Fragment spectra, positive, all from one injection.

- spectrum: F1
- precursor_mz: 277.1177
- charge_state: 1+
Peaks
70.0655 <362> = C4H8N+
72.0811 <370> = C4H10N+
84.0446 <341> = C4H6NO+
84.0809 <738> = C5H10N+
86.0966 <436> = C5H12N+
107.0491 <314> = C7H7O+
116.0706 <201> = C5H10NO2+
120.0808 <755> = C8H10N+
146.0601 <420> = C9H8NO+
166.0865 <330> = C9H12NO2+
188.0706 <758> = C11H10NO2+
206.1177 <999> = C12H16NO2+
231.1127 <247> = C13H15N2O2+
277.1178 <552> = precursor
Interpretation: Composition C14H17N2O4+; not identified further. Likely class: Carboxylic acids and derivatives. Estimated probability 0.98. Elutes at 66 s.

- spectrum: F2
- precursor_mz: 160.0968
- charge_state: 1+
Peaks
55.9349 <34>
57.0704 <958> = C4H9+
58.0737 <47>
72.0811 <126> = C4H10N+
76.0396 <999> = C2H6NO2+
77.0429 <24>
85.0649 <630> = C5H9O+
86.0682 <36>
113.9637 <113>
114.0914 <51> = C6H12NO+
118.0863 <34>
128.9507 <37>
131.9742 <46>
146.9614 <24>
Interpretation: C7H14NO3+; most likely C7H13NO3 as [M+H]+. No structure assigned. Likely class: Carboxylic acids and derivatives. Estimated probability 0.98. Elutes at 68 s.
Candidates for C7H13NO3 [M+H]+, with the chance of each: Gly-C5:0, CCCCC(=O)NCC(=O)O: 0.20 | Isovalerylglycine, CC(C)CC(=O)NCC(=O)O: 0.08 | other: 0.72

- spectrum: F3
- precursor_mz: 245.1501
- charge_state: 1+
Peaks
70.0655 <334> = C4H8N+
72.0811 <610> = C4H10N+
84.0809 <999> = C5H10N+
86.0965 <941> = C5H12N+
114.0661 <167>
116.0706 <186> = C5H10NO2+
121.0648 <268> = C8H9O+
126.0551 <174> = C6H8NO2+
126.0914 <171> = C7H12NO+
128.1070 <174> = C7H14NO+
129.1022 <427> = C6H13N2O+
132.1019 <313> = C6H14NO2+
140.1070 <642> = C8H14NO+
200.1645 <250>
Interpretation: C11H21N2O4+; most likely C11H20N2O4 as [M+H]+. No structure assigned. Likely class: Carboxylic acids and derivatives. Estimated probability 0.97. Elutes at 53 s.

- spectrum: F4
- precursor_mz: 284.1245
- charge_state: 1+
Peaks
70.0654 <156> = C4H8N+
84.0809 <341> = C5H10N+
86.0965 <112> = C5H12N+
138.0185 <124> = C6H4NO3+
203.0817 <395> = C11H11N2O2+
208.0604 <190> = C10H10NO4+
221.0924 <163> = C11H13N2O3+
225.0875 <103> = C10H13N2O4+
241.1179 <125> = C11H17N2O4+
249.0868 <999> = C12H13N2O4+
250.0704 <157>
250.0909 <135>
267.0973 <285> = C12H15N2O5+
284.1208 <113> = precursor
Interpretation: Composition C12H18N3O5+; not identified further. Estimated probability 0.99. Elutes at 48 s.

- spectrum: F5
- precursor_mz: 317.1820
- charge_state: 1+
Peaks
70.0655 <239> = C4H8N+
72.0811 <325> = C4H10N+
84.0446 <215> = C4H6NO+
84.0809 <371> = C5H10N+
86.0965 <999> = C5H12N+
116.0706 <314> = C5H10NO2+
132.1019 <344> = C6H14NO2+
141.0658 <416> = C6H9N2O2+
143.1180 <304> = C7H15N2O+
158.0926 <172> = C6H12N3O2+
159.0766 <310> = C6H11N2O3+
186.0873 <194> = C7H12N3O3+
187.0715 <233> = C7H11N2O4+
189.1232 <188> = C8H17N2O3+
Interpretation: C13H25N4O5+; most likely C13H24N4O5 as [M+H]+. No structure assigned. Estimated probability 0.96. Elutes at 50 s.

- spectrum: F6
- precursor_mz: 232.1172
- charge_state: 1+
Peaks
55.0548 <52> = C4H7+
72.0811 <999> = C4H10N+
73.0844 <59>
74.0603 <68> = C3H8NO+
80.0497 <58> = C5H6N+
84.0809 <61> = C5H10N+
86.0965 <798> = C5H12N+
87.0998 <56>
102.0550 <45> = C4H8NO2+
130.0862 <38>
132.1019 <98> = C6H14NO2+
152.0706 <80> = C8H10NO2+
186.1132 <56> = C9H16NO3+
215.1181 <257>
Interpretation: C10H18NO5+; most likely C10H17NO5 as [M+H]+. No structure assigned. Likely class: Carboxylic acids and derivatives. Estimated probability 0.95. Elutes at 51 s.

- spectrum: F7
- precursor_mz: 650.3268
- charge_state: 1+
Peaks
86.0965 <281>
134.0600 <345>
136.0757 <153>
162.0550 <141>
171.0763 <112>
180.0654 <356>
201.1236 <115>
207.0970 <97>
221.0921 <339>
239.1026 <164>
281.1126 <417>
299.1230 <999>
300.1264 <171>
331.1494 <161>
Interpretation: Not annotated. Elutes at 56 s.

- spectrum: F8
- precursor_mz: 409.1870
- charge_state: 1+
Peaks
70.0656 <49> = C4H8N+
72.0811 <33>
84.0810 <49> = C5H10N+
86.0966 <185> = C5H12N+
136.0758 <199> = C8H10NO+
146.0601 <180> = C9H8NO+
188.0706 <999> = C11H10NO2+
189.0741 <114>
205.0973 <275> = C11H13N2O2+
206.1004 <40>
212.0914 <28>
229.1183 <40>
249.1597 <83> = C14H21N2O2+
297.1077 <29>
Interpretation: Composition C22H25N4O4+; not identified further. Estimated probability 0.98. Elutes at 59 s.
Candidates, with the chance of each: Tryptophan, NC(Cc1c[nH]c2ccccc12)C(=O)O as [2M+H]+: 0.30 | NCC(=O)NC(Cc1ccccc1)C(=O)NC(Cc1c[nH]c2ccccc12)C(=O)O as [M+H]+: 0.08 | other: 0.62

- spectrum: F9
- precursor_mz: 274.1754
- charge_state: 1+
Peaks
70.0654 <261> = C4H8N+
72.0810 <498> = C4H10N+
84.0809 <497> = C5H10N+
86.0965 <872> = C5H12N+
115.0866 <999> = C5H11N2O+
116.0706 <476> = C5H10NO2+
121.0648 <446> = C8H9O+
126.0219 <350>
129.1021 <407> = C6H13N2O+
132.1018 <500> = C6H14NO2+
139.9820 <381>
143.0815 <620> = C6H11N2O2+
149.0598 <308> = C9H9O2+
203.1390 <212> = C9H19N2O3+
Interpretation: C12H24N3O4+; most likely C12H23N3O4 as [M+H]+. No structure assigned. Estimated probability 0.92. Elutes at 63 s.

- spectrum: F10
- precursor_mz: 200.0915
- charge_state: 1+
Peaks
82.0652 <56> = C5H8N+
84.0809 <87> = C5H10N+
86.0966 <45> = C5H12N+
114.0662 <557>
126.0913 <244> = C7H12NO+
137.0961 <96>
139.0753 <46> = C8H11O2+
154.0863 <999> = C8H12NO2+
155.0708 <44> = C8H11O3+
155.0896 <89>
155.1065 <43>
165.0910 <49>
182.0809 <61> = C9H12NO3+
200.0915 <172> = precursor
Interpretation: Composition C9H14NO4+; not identified further. Estimated probability 1.00. Elutes at 62 s.
Candidates for C9H13NO4 [M+H]+, with the chance of each: 1-(2-oxopropanoyl)piperidine-2-carboxylic acid, CC(=O)C(=O)N1CCCCC1C(=O)O: 0.14 | other: 0.86

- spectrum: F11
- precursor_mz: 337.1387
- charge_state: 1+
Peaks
72.0811 <345> = C4H10N+
116.0706 <307> = C5H10NO2+
120.0808 <477> = C8H10N+
129.1022 <456> = C6H13N2O+
136.0757 <264> = C8H10NO+
146.0601 <481> = C9H8NO+
156.0808 <283> = C11H10N+
166.0863 <361> = C9H12NO2+
188.0551 <299> = C7H10NO5+
188.0706 <999> = C11H10NO2+
229.0971 <925> = C13H13N2O2+
301.1175 <269> = C16H17N2O4+
302.1002 <549> = C16H16NO5+
319.1286 <290> = C16H19N2O5+
Interpretation: C16H21N2O6+; most likely C16H20N2O6 as [M+H]+. No structure assigned. Estimated probability 0.93. Elutes at 68 s.

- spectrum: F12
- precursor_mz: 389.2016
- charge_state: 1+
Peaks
83.0605 <255> = C4H7N2+
84.0445 <675> = C4H6NO+
84.0809 <278> = C5H10N+
86.0965 <999> = C5H12N+
102.0550 <273> = C4H8NO2+
129.0658 <281> = C5H9N2O2+
132.1019 <970> = C6H14NO2+
144.0809 <221> = C10H10N+
195.0764 <238> = C9H11N2O3+
212.1031 <502> = C9H14N3O3+
240.0981 <339> = C10H14N3O4+
243.1338 <229> = C11H19N2O4+
258.1084 <216> = C10H16N3O5+
371.1923 <400> = C16H27N4O6+
Interpretation: C16H29N4O7+; most likely C16H28N4O7 as [M+H]+. No structure assigned. Likely class: Carboxylic acids and derivatives. Estimated probability 0.98. Elutes at 64 s.
Candidates for C16H28N4O7 [M+H]+, with the chance of each: Gln-Glu-Leu, CC(C)CC(NC(=O)C(CCC(=O)O)NC(=O)C(N)CCC(N)=O)C(=O)O: 0.34 | Gln-Glu-Ile, CCC(C)C(NC(=O)C(CCC(=O)O)NC(=O)C(N)CCC(N)=O)C(=O)O: 0.09 | Glu-Gln-Leu, CC(C)CC(NC(=O)C(CCC(N)=O)NC(=O)C(N)CCC(=O)O)C(=O)O: 0.08 | other: 0.49

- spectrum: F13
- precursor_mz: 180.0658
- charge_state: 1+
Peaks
79.0544 <54> = C6H7+
80.0497 <54> = C5H6N+
84.0809 <34>
106.0652 <209> = C7H8N+
108.0444 <999> = C6H6NO+
109.0478 <69>
121.0648 <20>
134.0600 <424> = C8H8NO+
135.0637 <41>
135.0799 <22>
152.0707 <478> = C8H10NO2+
153.0740 <50>
180.0655 <84> = precursor
Interpretation: Composition C9H10NO3+; not identified further. Estimated probability 1.00. Elutes at 79 s.
Candidates, with the chance of each: 2-[2-formyl-5-(hydroxymethyl)pyrrol-1-yl]propanoic acid, CC(C(=O)O)n1c(C=O)ccc1CO as [M+H-H2O]+ (in silico): 0.17 | CC1C(=O)OCc2ccc(C=O)n21 as [M+H]+: 0.04 | other: 0.79

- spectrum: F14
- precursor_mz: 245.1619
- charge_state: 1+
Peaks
70.0655 <44> = C4H8N+
72.0811 <97> = C4H10N+
84.0809 <65> = C5H10N+
86.0965 <163> = C5H12N+
113.9638 <59>
114.0662 <999> = C4H8N3O+
115.0697 <45>
129.1023 <51> = C6H13N2O+
132.1019 <55> = C6H14NO2+
182.0634 <158>
188.0705 <67>
210.0583 <116>
228.0690 <278>
245.1612 <171> = precursor
Interpretation: C10H21N4O3+; most likely C10H20N4O3 as [M+H]+. No structure assigned. Likely class: Carboxylic acids and derivatives. Estimated probability 0.97. Elutes at 63 s.
Candidates for C10H20N4O3 [M+H]+, with the chance of each: CCC(C)C(NC(=O)CN(C)C(=N)N)C(=O)O: 0.16 | CC(C)CC(NC(=O)CN(C)C(=N)N)C(=O)O: 0.11 | other: 0.73

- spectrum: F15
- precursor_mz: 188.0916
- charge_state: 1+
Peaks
61.0288 <259> = C2H5O2+
70.0654 <327> = C4H8N+
72.0446 <349> = C3H6NO+
86.0965 <267> = C5H12N+
91.0390 <482> = C3H7O3+
112.0756 <493> = C6H10NO+
114.0913 <260> = C6H12NO+
118.0650 <121>
124.0757 <347> = C7H10NO+
132.1018 <184> = C6H14NO2+
142.0863 <999> = C7H12NO2+
146.0600 <513>
160.0968 <164> = C7H14NO3+
188.0917 <420> = precursor
Interpretation: Composition C8H14NO4+; not identified further. Estimated probability 0.98. Elutes at 54 s.

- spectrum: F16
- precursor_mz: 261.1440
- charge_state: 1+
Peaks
69.0702 <33>
84.0445 <303> = C4H6NO+
86.0965 <999> = C5H12N+
87.0998 <60>
130.0499 <142> = C5H8NO3+
132.1019 <615> = C6H14NO2+
133.1054 <46>
170.1176 <44> = C9H16NO2+
198.1124 <160> = C10H16NO3+
199.1159 <20>
244.1178 <114> = C11H18NO5+
261.1449 <126> = precursor
Interpretation: gamma-Glutamylleucine, C11H20N2O5, [M+H]+, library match (level 2). SMILES CC(C)CC(NC(=O)CCC(N)C(=O)O)C(=O)O Stereochemistry is not determined. (Organic acids and derivatives / Carboxylic acids and derivatives). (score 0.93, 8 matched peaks). Elutes at 61 s.

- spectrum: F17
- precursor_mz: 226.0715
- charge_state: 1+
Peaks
70.0654 <729> = C4H8N+
84.0809 <172>
94.0652 <136> = C6H8N+
116.0706 <271>
120.0808 <161> = C8H10N+
126.0549 <222> = C6H8NO2+
136.0757 <275> = C8H10NO+
137.0705 <166>
152.0706 <385> = C8H10NO2+
155.0102 <111>
180.0655 <999> = C9H10NO3+
182.0811 <399> = C9H12NO3+
208.0604 <188> = C10H10NO4+
226.0712 <987> = precursor
Interpretation: Composition C10H12NO5+; not identified further. Estimated probability 1.00. Elutes at 52 s.

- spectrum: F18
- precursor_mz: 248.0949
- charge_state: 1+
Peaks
70.0655 <446>
72.0811 <275>
83.0492 <215> = C5H7O+
84.0809 <391>
86.0965 <673>
107.0491 <874> = C7H7O+
116.0707 <215>
132.1019 <230>
135.0440 <462> = C8H7O2+
153.0548 <339> = C8H9O3+
171.0652 <629> = C8H11O4+
201.1232 <322>
231.0684 <999> = C10H15O4S+
248.0919 <196>
Interpretation: Composition C10H18NO4S+; not identified further. Estimated probability 0.97. Elutes at 52 s.

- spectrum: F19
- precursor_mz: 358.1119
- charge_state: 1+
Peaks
70.0654 <539> = C4H8N+
72.0811 <349> = C4H10N+
84.0445 <157> = C4H6NO+
84.0809 <522> = C5H10N+
86.0965 <999> = C5H12N+
116.0706 <410> = C5H10NO2+
126.0551 <164> = C6H8NO2+
129.1022 <726>
132.1020 <170> = C6H14NO2+
136.0618 <177>
138.0549 <204> = C7H8NO2+
151.0391 <147> = C8H7O3+
178.0500 <125> = C9H8NO3+
179.0339 <273> = C9H7O4+
Interpretation: Composition C15H20NO9+; not identified further. Estimated probability 0.91. Elutes at 72 s.

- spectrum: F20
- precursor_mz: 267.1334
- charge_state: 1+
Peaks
72.0811 <269> = C4H10N+
74.0603 <999> = C3H8NO+
84.0809 <302> = C5H10N+
86.0966 <194> = C5H12N+
112.0869 <253>
113.9637 <209>
120.0808 <580> = C8H10N+
129.1021 <159> = C6H13N2O+
166.0863 <560> = C9H12NO2+
167.1156 <223>
176.0346 <195>
222.0399 <190>
250.1437 <177>
267.1328 <620> = precursor
Interpretation: [M+H]+ of C13H18N2O4. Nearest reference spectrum H-Thr-Phe-OH, CC(O)C(N)C(=O)NC(Cc1ccccc1)C(=O)O; the fit is partial, so an isomer is as likely. Compound class: Organic acids and derivatives > Carboxylic acids and derivatives. Elutes at 59 s.

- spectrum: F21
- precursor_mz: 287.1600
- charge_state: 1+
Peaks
70.0654 <361> = C4H8N+
72.0811 <292> = C4H10N+
84.0445 <97> = C4H6NO+
84.0809 <999> = C5H10N+
86.0966 <312> = C5H12N+
116.0706 <286> = C5H10NO2+
126.0913 <145> = C7H12NO+
129.1022 <219> = C6H13N2O+
130.0863 <650> = C6H12NO2+
147.0439 <99> = C9H7O2+
147.1127 <383>
167.0340 <132>
223.1439 <96> = C12H19N2O2+
287.1595 <122> = precursor
Interpretation: C13H23N2O5+; most likely C13H22N2O5 as [M+H]+. No structure assigned. Likely class: Carboxylic acids and derivatives. Estimated probability 0.74. Elutes at 54 s.

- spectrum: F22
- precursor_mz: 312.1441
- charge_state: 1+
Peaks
70.0654 <541> = C4H8N+
84.0809 <205> = C5H10N+
116.0706 <237> = C5H10NO2+
120.0808 <404> = C8H10N+
132.0808 <207> = C9H10N+
136.0757 <223> = C8H10NO+
145.0733 <270>
169.1336 <512>
197.1279 <259>
248.1279 <727> = C14H18NO3+
276.1225 <893> = C15H18NO4+
277.1259 <175>
294.1330 <999> = C15H20NO5+
295.1360 <205>
Interpretation: C15H22NO6+; most likely C15H21NO6 as [M+H]+. No structure assigned. Estimated probability 0.96. Elutes at 55 s.

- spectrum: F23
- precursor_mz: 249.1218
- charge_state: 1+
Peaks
84.0810 <201> = C5H10N+
123.0442 <170> = C7H7O2+
137.0599 <199> = C8H9O2+
144.0808 <372> = C10H10N+
158.0966 <619> = C11H12N+
168.0809 <218> = C12H10N+
172.0757 <451> = C11H10NO+
178.0863 <334> = C10H12NO2+
188.0704 <167> = C11H10NO2+
202.0862 <740> = C12H12NO2+
214.0865 <497> = C13H12NO2+
231.1129 <271> = C13H15N2O2+
232.0969 <999> = C13H14NO3+
249.1200 <186>
Interpretation: Composition C13H17N2O3+; not identified further. Estimated probability 0.99. Elutes at 71 s.

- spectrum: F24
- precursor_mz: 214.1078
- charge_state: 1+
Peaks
70.0655 <999>
72.0811 <357>
84.0809 <543>
86.0965 <475>
121.0649 <143> = C8H9O+
140.1070 <222>
151.0757 <132> = C9H11O2+
155.0704 <189> = C8H11O3+
158.1175 <105> = C8H16NO2+
167.1179 <148>
168.0652 <111> = C8H10NO3+
168.1014 <295> = C9H14NO2+
196.0967 <156> = C10H14NO3+
214.1076 <127> = precursor
Interpretation: Tentative composition C10H16NO4+. This ion alone may not settle the call. Estimated probability 0.77. Elutes at 55 s.

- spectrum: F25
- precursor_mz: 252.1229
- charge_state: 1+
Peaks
60.0449 <254> = C2H6NO+
70.0654 <150> = C4H8N+
72.0811 <152> = C4H10N+
84.0809 <297> = C5H10N+
86.0966 <215> = C5H12N+
104.1070 <114> = C5H14NO+
120.0808 <353> = C8H10N+
129.1022 <110>
149.0963 <201> = C10H13O+
166.0864 <380> = C9H12NO2+
188.1069 <253> = C12H14NO+
206.1176 <999> = C12H16NO2+
207.1199 <122>
252.1220 <251> = precursor
Interpretation: C13H18NO4+; most likely C13H17NO4 as [M+H]+. No structure assigned. Likely class: Carboxylic acids and derivatives. Estimated probability 0.95. Elutes at 56 s.

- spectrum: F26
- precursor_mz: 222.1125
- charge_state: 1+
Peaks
58.0656 <118> = C3H8N+
70.0654 <149> = C4H8N+
72.0810 <117> = C4H10N+
84.0810 <172> = C5H10N+
86.0965 <128> = C5H12N+
119.0490 <128> = C8H7O+
120.0807 <999> = C8H10N+
121.0648 <87>
129.1020 <112>
137.0458 <234>
166.0863 <629> = C9H12NO2+
177.1024 <195>
178.1223 <135> = C11H16NO+
222.1123 <497> = precursor
Interpretation: Level 3: C12H15NO3 | [M+H]+ | CCC(=O)NC(Cc1ccccc1)C(=O)O or isomer. Elutes at 66 s.

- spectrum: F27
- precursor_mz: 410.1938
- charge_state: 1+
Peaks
70.0655 <179> = C4H8N+
72.0811 <999> = C4H10N+
84.0445 <155> = C4H6NO+
84.0809 <263> = C5H10N+
86.0966 <202> = C5H12N+
102.0549 <247> = C4H8NO2+
120.0807 <165> = C8H10N+
129.1024 <119> = C6H13N2O+
136.0756 <187> = C8H10NO+
182.0812 <184> = C9H12NO3+
201.1234 <572> = C9H17N2O3+
229.1183 <363> = C10H17N2O4+
293.1119 <128> = C14H17N2O5+
393.2396 <178>
Interpretation: C19H28N3O7+; most likely C19H27N3O7 as [M+H]+. No structure assigned. Likely class: Polypeptides. Estimated probability 0.97. Elutes at 81 s.
Candidates for C19H27N3O7 [M+H]+, with the chance of each: Val-Glu-Tyr, CC(C)C(N)C(=O)NC(CCC(=O)O)C(=O)NC(Cc1ccc(O)cc1)C(=O)O: 0.48 | Glu-Val-Tyr, CC(C)C(NC(=O)C(N)CCC(=O)O)C(=O)NC(Cc1ccc(O)cc1)C(=O)O: 0.08 | other: 0.44

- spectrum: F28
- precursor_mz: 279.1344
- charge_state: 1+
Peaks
70.0654 <304> = C4H8N+
72.0811 <300> = C4H10N+
84.0809 <457> = C5H10N+
86.0965 <293> = C5H12N+
114.0549 <215> = C5H8NO2+
116.0706 <263> = C5H10NO2+
120.0808 <999> = C8H10N+
129.1021 <141> = C6H13N2O+
130.0863 <164> = C6H12NO2+
132.0656 <589> = C5H10NO3+
136.0759 <159> = C8H10NO+
165.0547 <260> = C9H9O3+
177.1023 <268> = C10H13N2O+
279.1335 <622> = precursor
Interpretation: C14H19N2O4+; most likely C14H18N2O4 as [M+H]+. No structure assigned. Likely class: Carboxylic acids and derivatives. Estimated probability 0.95. Elutes at 52 s.
Candidates for C14H18N2O4 [M+H]+, with the chance of each: NC(Cc1ccccc1)C(=O)N1CC(O)CC1C(=O)O: 0.39 | other: 0.61

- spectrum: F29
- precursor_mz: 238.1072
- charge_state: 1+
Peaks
72.0810 <69> = C4H10N+
84.0809 <98> = C5H10N+
86.0966 <61> = C5H12N+
114.0550 <85> = C5H8NO2+
120.0808 <241> = C8H10N+
132.0807 <180> = C9H10N+
142.0500 <155> = C6H8NO3+
148.0758 <86> = C9H10NO+
166.0863 <260> = C9H12NO2+
192.0655 <999> = C10H10NO3+
192.1018 <383> = C11H14NO2+
193.0687 <132>
193.1331 <77>
238.1072 <153> = precursor
Interpretation: C12H16NO4+; most likely C12H15NO4 as [M+H]+. No structure assigned. Estimated probability 0.92. Elutes at 59 s.

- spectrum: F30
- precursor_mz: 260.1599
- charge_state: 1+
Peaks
70.0654 <118> = C4H8N+
72.0811 <95> = C4H10N+
84.0445 <107> = C4H6NO+
84.0809 <219> = C5H10N+
86.0965 <999> = C5H12N+
101.0710 <689> = C4H9N2O+
102.0550 <231> = C4H8NO2+
116.0707 <69> = C5H10NO2+
129.0659 <337> = C5H9N2O2+
129.1022 <75> = C6H13N2O+
132.1019 <633> = C6H14NO2+
143.1179 <68> = C7H15N2O+
197.1284 <96> = C10H17N2O2+
242.1509 <104> = C11H20N3O3+
Interpretation: C11H22N3O4+; most likely C11H21N3O4 as [M+H]+. No structure assigned. Likely class: Carboxylic acids and derivatives. Estimated probability 0.97. Elutes at 51 s.

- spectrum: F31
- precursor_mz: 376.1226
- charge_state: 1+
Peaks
70.0655 <558> = C4H8N+
72.0811 <693> = C4H10N+
84.0810 <719> = C5H10N+
86.0965 <999> = C5H12N+
114.0663 <350>
116.0706 <383> = C5H10NO2+
127.0866 <720>
129.1023 <330>
132.1019 <511> = C6H14NO2+
151.0391 <468> = C8H7O3+
159.0916 <369>
179.0339 <825> = C9H7O4+
217.0821 <332>
264.1344 <447>
Interpretation: C15H22NO10+; most likely C15H21NO10 as [M+H]+. No structure assigned. Estimated probability 0.92. Elutes at 69 s.

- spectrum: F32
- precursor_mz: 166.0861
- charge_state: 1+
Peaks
84.0809 <46> = C5H10N+
84.9598 <319>
102.9702 <68>
107.0491 <358> = C7H7O+
108.0524 <28>
120.0808 <628> = C8H10N+
120.9806 <22>
121.0841 <60>
124.0757 <640> = C7H10NO+
125.0600 <23>
125.0790 <47>
131.0492 <27> = C9H7O+
148.0754 <30> = C9H10NO+
166.0863 <999> = precursor
Interpretation: C9H12NO2+; most likely C9H11NO2 as [M+H]+. No structure assigned. Estimated probability 0.94. Elutes at 51 s.
Candidates for C9H11NO2 [M+H]+, with the chance of each: N-(4-hydroxy-2-methylphenyl)acetamide, CC(=O)Nc1ccc(O)cc1C: 0.18 | other: 0.82

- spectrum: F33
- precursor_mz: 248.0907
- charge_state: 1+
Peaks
70.0655 <92> = C4H8N+
84.0809 <139> = C5H10N+
86.0966 <118>
123.0440 <221> = C7H7O2+
144.0808 <91> = C10H10N+
147.0442 <139> = C9H7O2+
158.0965 <155> = C11H12N+
165.0547 <209> = C9H9O3+
172.0757 <108> = C11H10NO+
202.0862 <999> = C12H12NO2+
203.0901 <140>
214.0864 <129>
231.1138 <89>
232.0969 <246>
Interpretation: C13H14NO4+; most likely C13H13NO4 as [M+H]+. No structure assigned. Estimated probability 0.91. Elutes at 78 s.
Candidates for C13H13NO4 [M+H]+, with the chance of each: 2-(but-2-ynoylamino)-3-(4-hydroxyphenyl)propanoic acid, CC#CC(=O)NC(Cc1ccc(O)cc1)C(=O)O: 0.38 | other: 0.62

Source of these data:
Organism or sample type: Mus musculus
MS platform: Q Exactive
Preparation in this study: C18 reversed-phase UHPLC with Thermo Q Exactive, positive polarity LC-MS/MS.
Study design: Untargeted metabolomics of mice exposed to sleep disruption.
Strain: C57BL/6N
Treatment: sleep disruption (group not specified)
Method: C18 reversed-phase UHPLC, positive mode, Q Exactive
Title: ONR MouseStudy
Keywords: Sleep disruption
Repository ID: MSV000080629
